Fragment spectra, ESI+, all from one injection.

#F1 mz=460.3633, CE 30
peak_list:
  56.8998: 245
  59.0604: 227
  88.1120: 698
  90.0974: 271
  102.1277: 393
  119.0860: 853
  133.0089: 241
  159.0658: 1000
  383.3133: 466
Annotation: The ion is C25H50NO6+. Eluted at 7.8 min.
Assigned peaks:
119.0860 = C9H11+
159.0658 = C7H11O4+

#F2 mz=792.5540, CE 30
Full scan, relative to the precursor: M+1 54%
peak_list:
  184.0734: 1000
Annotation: Tentative composition C45H79NO8P+. Eluted at 8.0 min.
Assigned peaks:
184.0734 = C5H15NO4P+

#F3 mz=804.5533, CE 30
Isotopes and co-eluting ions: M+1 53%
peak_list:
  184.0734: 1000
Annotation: Lipid PC 38:7 (C46H78NO8P, [M+H]+); chains and positions are not fixed. Eluted at 8.0 min.
Assigned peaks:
184.0734 = C5H15NO4P+

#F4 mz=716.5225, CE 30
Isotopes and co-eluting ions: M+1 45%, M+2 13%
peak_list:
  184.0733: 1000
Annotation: Likely formula C39H74NO8P ([M+H]+, ion C39H75NO8P+). Eluted at 8.0 min.
Assigned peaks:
184.0733 = C5H15NO4P+

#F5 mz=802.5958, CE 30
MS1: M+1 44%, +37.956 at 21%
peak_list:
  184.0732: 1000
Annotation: Lipid PC 36:2;O (C44H84NO9P, [M+H]+); chains and positions are not fixed. Eluted at 8.1 min.
Assigned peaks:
184.0732 = C5H15NO4P+

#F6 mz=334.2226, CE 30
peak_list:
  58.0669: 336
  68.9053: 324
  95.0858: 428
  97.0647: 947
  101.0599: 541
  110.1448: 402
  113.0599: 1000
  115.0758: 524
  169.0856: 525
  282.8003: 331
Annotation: The ion is C16H32NO6+. Eluted at 8.2 min.
Assigned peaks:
95.0858 = C7H11+
97.0647 = C6H9O+
101.0599 = C5H9O2+
113.0599 = C6H9O2+
115.0758 = C6H11O2+
169.0856 = C9H13O3+

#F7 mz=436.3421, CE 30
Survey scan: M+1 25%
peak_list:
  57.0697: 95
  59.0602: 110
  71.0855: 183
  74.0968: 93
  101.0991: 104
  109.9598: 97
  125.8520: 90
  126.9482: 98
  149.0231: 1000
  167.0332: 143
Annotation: Likely formula C26H42O4 ([M+NH4]+, ion C26H46NO4+). Eluted at 8.3 min.
Assigned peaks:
57.0697 = C4H9+
71.0855 = C5H11+
149.0231 = C8H5O3+
167.0332 = C8H7O4+

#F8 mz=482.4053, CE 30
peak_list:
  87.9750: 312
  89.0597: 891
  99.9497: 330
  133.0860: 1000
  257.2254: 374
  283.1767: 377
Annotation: Likely formula C25H52O7 ([M+NH4]+, ion C25H56NO7+). Likely class: Organooxygen compounds. Eluted at 8.4 min.
Assigned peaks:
257.2254 = C19H29+
Structure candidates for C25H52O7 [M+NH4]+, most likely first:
CCCCCCCCCCCCCOCCOCCOCCOCCOCCOCCO, p=30%
CCCCCCCCCCCC(C)OCCOCCOCCOCCOCCOCCO (in silico), p=4%
CC(C)CCCCCCCCCCOCCOCCOCCOCCOCCOCCO, p=3%
other, p=63%

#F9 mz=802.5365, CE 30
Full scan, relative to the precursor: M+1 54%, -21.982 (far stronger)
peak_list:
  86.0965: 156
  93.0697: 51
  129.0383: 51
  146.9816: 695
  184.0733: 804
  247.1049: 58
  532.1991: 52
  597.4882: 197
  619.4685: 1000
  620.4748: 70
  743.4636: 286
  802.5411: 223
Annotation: Likely formula C44H78NO8P ([M+Na]+, ion C44H78NNaO8P+). Eluted at 8.5 min.
Assigned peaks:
86.0965 = C5H12N+
93.0697 = C7H9+
146.9816 = C2H5NaO4P+
597.4882 = C39H65O4+
802.5411 = C44H78NNaO8P+ (precursor)

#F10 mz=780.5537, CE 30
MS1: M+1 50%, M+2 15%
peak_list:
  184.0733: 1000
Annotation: Likely formula C44H78NO8P ([M+H]+, ion C44H79NO8P+). Likely class: Glycerophospholipids. Eluted at 8.6 min.
Assigned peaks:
184.0733 = C5H15NO4P+

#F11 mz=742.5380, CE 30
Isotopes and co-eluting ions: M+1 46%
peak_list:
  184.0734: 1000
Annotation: Likely formula C41H76NO8P ([M+H]+, ion C41H77NO8P+). Eluted at 8.6 min.
Assigned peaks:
184.0734 = C5H15NO4P+

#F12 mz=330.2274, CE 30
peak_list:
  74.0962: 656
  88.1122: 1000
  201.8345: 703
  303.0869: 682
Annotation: The ion is C17H32NO5+. Eluted at 8.6 min.
Assigned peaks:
74.0962 = C4H12N+
88.1122 = C5H14N+
Structure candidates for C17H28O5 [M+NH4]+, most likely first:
Arteether, CCOC1OC2OC3(C)CCC4C(C)CCC(C1C)C24OO3, p=26%
other, p=74%

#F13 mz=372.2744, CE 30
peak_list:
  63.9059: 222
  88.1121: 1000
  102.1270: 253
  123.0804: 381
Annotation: The ion is C20H38NO5+. Eluted at 8.6 min.
Assigned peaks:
88.1121 = C5H14N+
102.1270 = C6H16N+
123.0804 = C8H11O+

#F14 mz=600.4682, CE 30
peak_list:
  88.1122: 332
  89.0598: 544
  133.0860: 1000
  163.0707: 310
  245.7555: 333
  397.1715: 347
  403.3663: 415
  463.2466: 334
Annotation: The ion is C30H66NO10+. Eluted at 8.8 min.
Assigned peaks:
89.0598 = C4H9O2+
133.0860 = C6H13O3+

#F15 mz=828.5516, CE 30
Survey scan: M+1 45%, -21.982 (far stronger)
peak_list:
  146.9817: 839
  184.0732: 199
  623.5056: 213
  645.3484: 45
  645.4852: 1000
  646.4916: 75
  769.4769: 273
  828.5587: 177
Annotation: Likely formula C46H80NO8P ([M+Na]+, ion C46H80NNaO8P+). Eluted at 8.8 min.
Assigned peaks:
146.9817 = C2H5NaO4P+
623.5056 = C44H65NO+•
769.4769 = C43H71NaO8P+ (C3H9N lost)
828.5587 = C46H80NNaO8P+ (precursor)

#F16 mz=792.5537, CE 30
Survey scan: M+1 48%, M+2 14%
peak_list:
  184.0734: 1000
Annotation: Tentative composition C45H79NO8P+. Eluted at 8.9 min.
Assigned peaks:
184.0734 = C5H15NO4P+

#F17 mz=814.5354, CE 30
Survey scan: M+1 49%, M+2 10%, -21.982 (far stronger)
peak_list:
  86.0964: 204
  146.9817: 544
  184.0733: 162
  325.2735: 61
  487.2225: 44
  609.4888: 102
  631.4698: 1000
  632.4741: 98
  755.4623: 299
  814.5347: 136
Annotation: Likely formula C45H78NO8P ([M+Na]+, ion C45H78NNaO8P+). Eluted at 8.9 min.
Assigned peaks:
86.0964 = C5H12N+
146.9817 = C2H5NaO4P+
325.2735 = C20H37O3+
487.2225 = C25H37NaO6P+
755.4623 = C42H69NaO8P+ (C3H9N lost)
814.5347 = C45H78NNaO8P+ (precursor)

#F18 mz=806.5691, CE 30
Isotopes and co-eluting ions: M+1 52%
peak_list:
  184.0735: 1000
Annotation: Lipid PC 38:6 (C46H80NO8P, [M+H]+); chains and positions are not fixed. Eluted at 8.9 min.
Assigned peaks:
184.0735 = C5H15NO4P+

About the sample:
Organism: Caenorhabditis elegans
Instrument: Thermo Orbitrap ID-X Tribrid
Run details: material: whole worms (day 1 adults); genotype: osm-8(dr170) mutant; method: positive mode lipidomics, C18; time: day 1 adult; medium: NGM plates with OP50, 51 mM NaCl; sample source: C.Elegans tissue
Dataset: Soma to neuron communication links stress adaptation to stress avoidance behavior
